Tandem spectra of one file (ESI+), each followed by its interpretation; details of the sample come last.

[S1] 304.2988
81.0699  55 = C6H9+, 91.0541  348 = C7H7+
95.0855  36 = C7H11+, 107.0853  45 = C8H11+
108.0884  31, 109.1011  42 = C8H13+
113.0595  65, 119.0853  40 = C9H11+
121.1008  71 = C9H13+, 122.1044  62
123.1167  35 = C9H15+, 161.1321  31 = C12H17+
162.1358  48, 190.1672  53
212.2368  242 = C14H30N+ (C7H8 lost), 230.1979  80
286.2242  50, 304.2988  999 = precursor
-> Composition C21H38N+; not identified further. Confidence 0.99. Eluted at 301 s.

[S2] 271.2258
81.0699  433 = C6H9+, 83.0855  329 = C6H11+
85.1011  845 = C6H13+, 95.0854  667 = C7H11+
97.1010  529 = C7H13+, 107.0854  346 = C8H11+
109.1010  455 = C8H13+, 111.1166  276 = C8H15+
113.0958  999 = C7H13O+, 121.1008  236 = C9H13+
123.1165  299 = C9H15+, 133.1008  257 = C10H13+
147.1165  235 = C11H15+, 161.1320  234
217.1945  464 = C16H25+ (3 H2O lost), 225.2210  187 = C15H29O+ (CH2O2 lost)
235.2054  289 = C16H27O+ (2 H2O lost), 271.2218  426
-> Likely formula C16H30O3 ([M+H]+, ion C16H31O3+). Confidence 0.90. Eluted at 312 s.

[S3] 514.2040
91.0541  318 = C7H7+, 116.1069  46 = C6H14NO+
125.0151  48, 134.0961  64 = C9H12N+
135.1040  107 = C9H13N+•, 168.0571  15
169.0652  28 = C12H9O+, 316.0862  29
330.1023  19, 350.1877  23
352.2030  43, 375.1951  17
386.1651  158, 407.1863  21
422.1387  69, 442.2504  16
478.2264  227, 514.2022  999 = precursor
-> Composition C25H33NNaO9+; not identified further. Another ion of the same compound would help confirm this. Confidence 0.91. Eluted at 316 s.

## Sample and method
Organism: Homo sapiens
Instrument: Q Exactive
Material: tooth powder
Clinical group: no disease reported
Extract: methanol-water (1:1)
Method: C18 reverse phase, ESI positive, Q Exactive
Data set: phase2 1000 teeth
